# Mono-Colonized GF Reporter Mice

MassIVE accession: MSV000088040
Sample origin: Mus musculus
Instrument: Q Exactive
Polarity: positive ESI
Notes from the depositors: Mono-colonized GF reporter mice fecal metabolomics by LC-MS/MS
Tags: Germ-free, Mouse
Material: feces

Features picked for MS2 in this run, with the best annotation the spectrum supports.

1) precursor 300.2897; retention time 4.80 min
55.0547 7 C4H7+
56.0499 10 C3H6N+
67.0546 9 C5H7+
69.0703 11 C5H9+
80.9481 7
81.0701 11 C6H9+
83.0856 11 C6H11+
89.0596 13
96.9220 8
109.1015 8 C8H13+
121.1014 7 C9H13+
133.0863 10
186.9124 9
252.2686 9 C17H34N+ (loss of CH4O2)
264.2687 11 C18H34N+ (loss of 2 H2O)
282.2791 100 C18H36NO+ (loss of H2O)
283.1753 9
283.2827 18
Which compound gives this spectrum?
Ion C18H38NO2+, likely [M+H]+ of C18H37NO2; structure open. Estimated probability 1.00.

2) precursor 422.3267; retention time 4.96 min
60.0813 28 C3H10N+
67.0547 17 C5H7+
80.9482 6
81.0701 28 C6H9+
82.9450 16
85.0285 100 C4H5O2+
90.9767 23
91.8898 7
95.0856 19 C7H11+
109.1013 10 C8H13+
110.0339 6
123.1173 11 C9H15+
144.1022 9 C7H14NO2+
188.0560 6
226.9509 9
280.9453 5
310.9938 6
422.3258 36 C25H44NO4+ (precursor)
Which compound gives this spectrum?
Ion formula C25H44NO4+; adduct and structure open. Estimated probability 1.00.

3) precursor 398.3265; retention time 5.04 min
60.0812 10 C3H10N+
71.0858 5 C5H11+
80.9481 5
85.0285 100 C4H5O2+
86.0318 3
90.9767 4
91.8883 3
91.8908 2
101.0599 3
109.1013 2
129.0551 2
144.1020 3
149.1327 2
235.0488 2
309.2392 2
339.2533 2
392.2265 2
398.3268 34 C23H44NO4+ (precursor)
Annotation?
Fragments are those of a acylcarnitine. Mass fits CAR 16:1, C23H43NO4, as [M+H]+.

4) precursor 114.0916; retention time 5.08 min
55.0547 17 C4H7+ (loss of C2H5NO)
58.0656 13 C3H8N+ (loss of C3H4O)
68.0499 4 C4H6N+ (loss of C2H6O)
69.0702 6 C5H9+ (loss of CH3NO)
70.0654 33 C4H8N+ (loss of C2H4O)
71.0294 27
72.0282 6
72.0811 100 C4H10N+ (loss of C2H2O)
72.9374 7
74.0967 13
79.0544 6 C6H7+ (loss of H2O + NH3)
80.0345 8
86.0602 5 C4H8NO+ (loss of C2H4)
86.0839 6
96.0808 32 C6H10N+ (loss of H2O)
97.0648 5 C6H9O+ (loss of NH3)
98.0965 12
114.0915 97 C6H12NO+ (precursor)
Which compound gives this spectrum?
Ion formula C6H12NO+; adduct and structure open. Estimated probability 1.00.

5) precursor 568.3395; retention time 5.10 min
57.9672 2
60.0813 8 C3H10N+
86.0965 23 C5H12N+
87.9659 2
91.8884 5
104.1071 92 C5H14NO+
105.1105 5
125.0001 8 C2H6O4P+
133.1442 2
183.7763 2
184.0737 100 C5H15NO4P+
185.0771 4
198.9120 2
234.7995 2
246.8080 2
313.8083 2
350.0950 2
568.3337 3
What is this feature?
Lipid: LPC 22:6 (C30H50NO7P, [M+H]+).

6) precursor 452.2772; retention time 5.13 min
55.0185 5 C3H3O+
57.0705 7 C4H9+
62.0605 24 C2H8NO+
69.0703 6 C5H9+
71.0859 5 C5H11+
73.0289 9 C3H5O2+
81.0702 7 C6H9+
83.0857 8 C6H11+
93.0700 5 C7H9+
97.0651 4 C6H9O+
124.0847 4
237.2220 10 C16H29O+
262.1944 5
280.2640 12 C18H34NO+
311.2582 100 C19H35O3+
312.2619 22
313.2744 33 C19H37O3+
391.2248 5 C19H36O6P+ (loss of C2H7NO)
Identity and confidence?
Fragments are those of a lysophosphatidylethanolamine. Mass fits LPE 16:1, C21H42NO7P, as [M+H]+.

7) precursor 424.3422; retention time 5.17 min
55.0547 2
60.0812 19 C3H10N+
67.0546 1
69.0702 9 C5H9+
81.0700 5 C6H9+
83.0857 5 C6H11+
85.0285 100 C4H5O2+
86.0319 5
90.9767 7
95.0855 3
97.1013 3
109.1014 2
144.1021 3
147.1170 1
220.9344 5
288.9218 3
343.1318 1
424.3423 32 C25H46NO4+ (precursor)
Which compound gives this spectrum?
Ion formula C25H46NO4+; adduct and structure open. Class: Fatty Acyls. Estimated probability 1.00.

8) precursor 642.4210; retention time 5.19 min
69.0703 2
137.8908 2
141.0189 3
151.0755 100 C9H11O2+
152.0788 12
175.0757 16 C11H11O2+
176.0793 3
191.1070 3
201.0912 2
217.0863 7 C13H13O3+
247.0958 7 C14H15O4+
291.0871 6 C15H15O6+
413.3407 2
431.3528 4 C28H47O3+
515.1057 2
546.0989 2
590.3360 2
635.7606 2
What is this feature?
Ion C34H60NO10+, likely [M+NH4]+ of C34H56O10; structure open. Class: Prenol lipids. Estimated probability 0.94.

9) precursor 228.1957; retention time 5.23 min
55.0547 22 C4H7+
67.0546 45 C5H7+
69.0702 26 C5H9+
81.0700 44 C6H9+
83.0857 41 C6H11+
90.9767 68
91.8894 19
93.0698 24 C7H9+
95.0856 100 C7H11+
97.1013 29 C7H13+
100.1122 57 C6H14N+
109.1012 72 C8H13+
116.9518 20
119.0857 22 C9H11+
133.1017 32 C10H13+ (loss of C3H13NO2)
149.1326 19 C11H17+ (loss of C2H9NO2)
163.9651 48
175.1485 63 C13H19+ (loss of 2 H2O + NH3)
Annotation?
Ion formula C13H26NO2+; adduct and structure open. Estimated probability 1.00.

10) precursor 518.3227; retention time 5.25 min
57.0704 2 C4H9+
60.0812 1 C3H10N+
71.0733 1
71.0858 1 C5H11+
86.0965 14 C5H12N+
104.1071 100 C5H14NO+
105.1104 5
146.9820 12 C2H5NaO4P+
313.2735 5 C19H37O3+
314.2769 1
459.2484 15 C21H41NaO7P+ (loss of C3H9N)
460.2512 4
518.3223 3 C24H50NNaO7P+ (precursor)
Best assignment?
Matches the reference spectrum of LPC 16:0: C24H50NO7P, ion [M+Na]+.

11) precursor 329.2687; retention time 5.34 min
67.0546 49 C5H7+
69.0702 19 C5H9+
81.0701 100 C6H9+
83.0857 17 C6H11+
93.0700 16 C7H9+
95.0856 90 C7H11+
97.1013 14 C7H13+
107.0857 16 C8H11+
109.1014 61 C8H13+
121.1014 29 C9H13+
123.1171 36 C9H15+
133.1015 13 C10H13+
135.1171 21 C10H15+
147.1171 16 C11H15+
161.1325 19 C12H17+
173.1176 13 C9H17O3+
261.2213 25 C18H29O+ (loss of CH8O3)
279.2320 53 C18H31O2+ (loss of CH6O2)
What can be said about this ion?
Ion C19H37O4+, likely [M+H]+ of C19H36O4; structure open. Estimated probability 0.86.

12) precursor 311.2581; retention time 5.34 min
67.0546 48 C5H7+
69.0702 21 C5H9+
81.0700 100 C6H9+
83.0857 21 C6H11+
85.0650 18 C5H9O+
93.0699 19 C7H9+
95.0856 90 C7H11+
97.1012 15 C7H13+
98.9842 22
109.1014 57 C8H13+
121.1015 32 C9H13+
123.1170 24 C9H15+
133.1014 15 C10H13+
135.1172 24 C10H15+
147.1171 23 C11H15+
161.1325 21 C12H17+
261.2214 21 C18H29O+ (loss of CH6O2)
279.2321 22 C18H31O2+ (loss of CH4O)
Annotation?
Ion formula C19H35O3+; adduct and structure open. Estimated probability 1.00.

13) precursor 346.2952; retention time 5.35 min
67.0546 43 C5H7+
69.0702 15 C5H9+
80.9480 13
81.0701 100 C6H9+
83.0858 17 C6H11+
93.0700 14 C7H9+
95.0856 84 C7H11+
107.0856 14 C8H11+
109.1014 60 C8H13+
121.1014 23 C9H13+
123.1171 36 C9H15+
135.1170 22 C10H15+
147.1171 19 C11H15+
161.1325 20 C12H17+
173.1175 18 C9H17O3+
261.2214 26 C18H29O+ (loss of CH11NO3)
279.2319 47 C18H31O2+ (loss of CH9NO2)
280.2357 14
What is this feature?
Ion C19H40NO4+, likely [M+NH4]+ of C19H36O4; structure open. Estimated probability 0.94.

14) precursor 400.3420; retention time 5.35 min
53.0205 2
60.0812 12 C3H10N+
69.0406 2
71.0859 4
74.0967 3
80.9482 5
81.0700 2
82.9452 2
85.0285 100 C4H5O2+
86.0319 4
97.1013 2
111.0443 3
128.9537 8
129.0547 2
341.2695 3
362.0413 2
389.2340 2
400.3423 35 C23H46NO4+ (precursor)
Which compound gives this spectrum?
CAR 16:0, C23H45NO4, [M+H]+; acylcarnitine by its class-specific fragments.

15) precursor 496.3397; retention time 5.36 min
60.0812 5 C3H10N+
86.0965 21 C5H12N+
104.1071 100 C5H14NO+
105.1105 4
125.0002 7 C2H6O4P+
135.0911 3
166.8366 2
184.0738 92 C5H15NO4P+
262.7577 2
302.0664 3
402.7324 3
473.6510 3
478.3287 3
Which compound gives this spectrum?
lysophosphatidylcholine; LPC 16:0; C24H50NO7P; [M+H]+. The spectrum gives chain length, not branching or attachment site.

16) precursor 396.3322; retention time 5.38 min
57.0704 20 C4H9+
71.0858 22 C5H11+
82.9451 6
85.1014 24 C6H13+
89.0597 100 C4H9O2+
95.0855 8 C7H11+
133.0863 48 C6H13O3+
177.1127 9 C8H17O4+
190.9076 6
221.0726 7
239.1490 27 C10H23O6+
275.1819 7
297.0434 7
304.3046 7
334.0048 8
371.7906 7
379.3052 21 C20H43O6+ (loss of NH3)
380.3103 7
Identity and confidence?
Ion C20H46NO6+, likely [M+NH4]+ of C20H42O6; structure open. Estimated probability 0.95.
Structure candidates for C20H42O6 [M+NH4]+, most likely first: 2-[2-[2-[2-(2-decoxyethoxy)ethoxy]ethoxy]ethoxy]ethanol, CCCCCCCCCCOCCOCCOCCOCCOCCO: 52%; CCCCC(C)CCCCOCCOCCOCCOCCOCCO: 6%; CCCCCCC(C)CCOCCOCCOCCOCCOCCO: 5%; CC(C)CCCCCCCOCCOCCOCCOCCOCCO: 4%; CCCCCC(C)CCCOCCOCCOCCOCCOCCO: 4%; something else: 29%

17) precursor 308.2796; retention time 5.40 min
55.9307 4
57.0704 22 C4H9+
71.0858 20 C5H11+
80.9481 7
85.1013 29 C6H13+
89.0598 100
90.9767 25
91.8899 6
97.0650 5 C6H9O+
97.1013 5 C7H13+
107.0704 6 C4H11O3+
133.0862 16
134.0007 4
151.0966 56 C6H15O4+
151.9209 4
188.0722 5
291.2523 7 C16H35O4+ (loss of NH3)
304.9252 5
What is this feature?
Ion C16H38NO4+, likely [M+NH4]+ of C16H34O4; structure open. Class: Organooxygen compounds. Estimated probability 0.97.
Structure candidates for C16H34O4 [M+NH4]+, most likely first: 2-[2-(2-decoxyethoxy)ethoxy]ethanol, CCCCCCCCCCOCCOCCOCCO: 49%; 2-[2-[2-(8-methylnonoxy)ethoxy]ethoxy]ethanol, CC(C)CCCCCCCOCCOCCOCCO: 14%; 2-[2-[2-(3-methylnonoxy)ethoxy]ethoxy]ethanol, CCCCCCC(C)CCOCCOCCOCCO: 6%; 2-[2-[2-(7-methylnonoxy)ethoxy]ethoxy]ethanol, CCC(C)CCCCCCOCCOCCOCCO: 4%; something else: 27%

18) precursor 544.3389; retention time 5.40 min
66.9189 3
78.9341 3
81.0701 3 C6H9+
86.0966 19 C5H12N+
95.0855 4 C7H11+
104.1070 100 C5H14NO+
105.0699 3
105.1105 6
122.0550 3
146.9821 12 C2H5NaO4P+
162.1654 3
172.8205 3
200.8500 4
253.0673 4
341.2063 9
485.2640 11 C23H43NaO7P+ (loss of C3H9N)
486.2677 5
Best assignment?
C26H52NO7P, [M+Na]+: LPC 18:1 or an isomer (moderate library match).

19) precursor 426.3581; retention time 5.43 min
50.9406 2
60.0812 11 C3H10N+
77.9677 2
81.0701 3
85.0285 100 C4H5O2+
86.0318 6
90.9768 4
95.0855 4
96.9220 4
232.8970 3
293.9071 4
391.3732 3
426.3577 23 C25H48NO4+ (precursor)
Best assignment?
Ion formula C25H48NO4+; adduct and structure open. Estimated probability 1.00.

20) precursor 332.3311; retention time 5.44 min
58.0656 17 C3H8N+
75.9016 1
80.9480 2
82.9451 1
91.0543 49 C7H7+
92.0576 4
115.8553 1
119.0858 8 C9H11+
128.9537 3
135.0035 1
137.0698 1
149.0601 1
182.0751 1
212.2378 1
240.2688 22 C16H34N+ (loss of C7H8)
241.2725 5
268.8385 1
332.3313 100 C23H42N+ (precursor)
Identity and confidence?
Benzyl-dimethyl-tetradecylammonium, CCCCCCCCCCCCCC[N+](C)(C)Cc1ccccc1 or a close isomer (C23H42N, [M]+). Estimated probability 0.95.
Structure candidates for C23H42N [M]+, most likely first: Benzyl-dimethyl-tetradecylammonium, CCCCCCCCCCCCCC[N+](C)(C)Cc1ccccc1: 95%; something else: 5%

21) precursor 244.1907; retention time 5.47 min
81.0702 11 C6H9+
90.9770 20
93.0701 8 C7H9+
94.0733 7
95.0858 12 C7H11+
97.1017 7 C7H13+
107.0858 12 C8H11+
107.9670 39
159.8693 8
163.1488 19 C12H19+ (loss of CH7NO3)
169.0862 12
173.1330 8 C13H17+ (loss of H9NO3)
180.1752 34 C12H22N+ (loss of CH2O2 + H2O)
205.1926 7
208.1709 8 C13H22NO+ (loss of 2 H2O)
213.2298 7
226.1805 100 C13H24NO2+ (loss of H2O)
227.1843 13
What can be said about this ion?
Ion C13H26NO3+, likely [M+H]+ of C13H25NO3; structure open. Estimated probability 0.94.
Structure candidates for C13H25NO3 [M+H]+, most likely first: 13-amino-13-oxotridecanoic acid, NC(=O)CCCCCCCCCCCC(=O)O (in silico): 13%; N-Undecanoylglycine, CCCCCCCCCCC(=O)NCC(=O)O: 5%; something else: 82%

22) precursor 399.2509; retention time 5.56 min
55.0548 40 C4H7+
57.0704 80 C4H9+ from *CCCC
58.0737 4
59.0496 11 C3H7O+
80.9481 5
83.0857 34 C6H11+
90.9767 4
98.9842 15 H4O4P+
101.0962 36 C6H13O+ from *CCOCCCC
125.0001 6 C2H6O4P+
128.9537 6
129.0549 4
143.0108 16 C2H8O5P+
199.0735 100 C6H16O5P+
200.0768 10
299.1619 35 C12H28O6P+ from *OP(=O)(OCCOCCCC)OCCOCCCC
300.1653 6
399.2516 4 C18H40O7P+ (precursor)
Which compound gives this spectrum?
C18H39O7P, seen as [M+H]+; assigned to Tri(butoxyethyl)phosphate, CCCCOCCOP(=O)(OCCOCCCC)OCCOCCCC. Class: Organic phosphoric acids and derivatives. Estimated probability 0.95.
Structure candidates for C18H39O7P [M+H]+, most likely first: Tri(butoxyethyl)phosphate, CCCCOCCOP(=O)(OCCOCCCC)OCCOCCCC: 95%; something else: 5%

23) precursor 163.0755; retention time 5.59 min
53.9267 3
57.0703 6
89.0597 6
91.8892 6
100.0241 6
104.0453 4
105.0337 100 C7H5O+ (loss of C3H6O)
106.0370 9
163.0754 28 C10H11O2+ (precursor)
What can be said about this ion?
Ion formula C10H11O2+; adduct and structure open. Possibly formed in the source. Estimated probability 1.00.

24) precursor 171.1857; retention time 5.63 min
55.0547 3
72.0447 8
72.0810 6 C4H10N+ (loss of C6H13N)
83.0857 3
86.0966 4 C5H12N+ (loss of C5H11N)
88.9527 4
89.0710 11
100.1121 100 C6H14N+ (loss of C4H9N)
101.1155 6
111.0806 2
113.1075 2
128.1437 6 C8H18N+ (loss of C2H5N)
130.0615 1
142.1466 7
148.0270 1
149.9405 2
153.0914 1
171.1857 8 C10H23N2+ (precursor)
Best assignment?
Ion C10H23N2+, likely [M+H]+ of C10H22N2; structure open. Estimated probability 0.90.

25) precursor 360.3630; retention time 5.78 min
58.0657 7 C3H8N+
80.9481 5
90.9767 11
97.0881 4
105.0333 5
107.1395 4
109.8970 4
119.0858 100 C9H11+
120.0893 13
129.0185 16
153.0545 8
163.0755 18
171.0654 17
185.0813 6
240.2576 5
240.2690 17 C16H34N+
270.0433 5
360.3621 40 C25H46N+ (precursor)
Identity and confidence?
Ion C25H46N+, likely [M]+ of C25H46N; structure open. Estimated probability 0.93.
Structure candidates for C25H46N [M]+, most likely first: (4-ethylphenyl)methyl-dimethyl-tetradecylazanium, CCCCCCCCCCCCCC[N+](C)(C)Cc1ccc(CC)cc1: 47%; something else: 53%

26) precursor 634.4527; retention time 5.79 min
57.0704 20 C4H9+
71.0859 25 C5H11+
85.1013 21 C6H13+
87.0442 19 C4H7O2+
89.0598 100 C4H9O2+
90.9768 17
91.8878 9
91.8908 8
121.0648 21 C8H9O+
133.0863 59 C6H13O3+
147.0807 8 C10H11O+
165.0913 8 C10H13O2+
177.1120 5 C8H17O4+
226.9520 14
247.2058 19 C17H27O+
291.2321 23 C19H31O2+
470.4890 5
474.3121 5
Best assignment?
Tentative: Nonoxynol-9 (C33H60O10, [M+NH4]+), c1(CCCCCCCCC)ccc(OCCOCCOCCOCCOCCOCCOCCOCCOCCO)cc1, or a close isomer.

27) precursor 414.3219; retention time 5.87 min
57.0704 19 C4H9+
64.9778 7
71.0859 36 C5H11+
80.9480 8
85.1013 25 C6H13+
89.0598 48
90.9767 25
119.0858 78 C9H11+
121.0650 52 C8H9O+
129.0549 8 C6H9O3+
133.0864 17
151.0756 100 C9H11O2+
165.0912 31 C10H13O2+
177.0910 8 C11H13O2+
191.1071 18 C12H15O2+
209.1175 9 C12H17O3+
271.1541 68 C14H23O5+
272.1582 13
Identity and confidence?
Best ion formula, uncertain: C23H44NO5+. Estimated probability 0.70.

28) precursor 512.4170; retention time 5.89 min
87.0442 4
89.0598 100 C4H9O2+
90.0631 4
91.8899 1
107.0704 1
131.0709 1
133.0863 67 C6H13O3+
134.0895 5
177.1125 13 C8H17O4+
195.1235 1
221.1382 2
239.1492 4
264.9848 1
283.1751 2
327.2016 29 C14H31O8+
328.2046 4
Which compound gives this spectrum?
Ion C26H58NO8+, likely [M+NH4]+ of C26H54O8; structure open. Estimated probability 0.96.
Structure candidates for C26H54O8 [M+NH4]+, most likely first: Dodecylheptaglycol, CCCCCCCCCCCCOCCOCCOCCOCCOCCOCCOCCO: 30%; CCCCCCCCCCC(C)OCCOCCOCCOCCOCCOCCOCCO (in silico): 5%; something else: 65%

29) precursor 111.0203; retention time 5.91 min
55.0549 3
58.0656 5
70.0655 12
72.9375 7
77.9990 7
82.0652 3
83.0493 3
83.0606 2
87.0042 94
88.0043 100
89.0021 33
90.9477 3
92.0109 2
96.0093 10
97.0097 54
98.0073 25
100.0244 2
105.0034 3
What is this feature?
No confident match or formula.
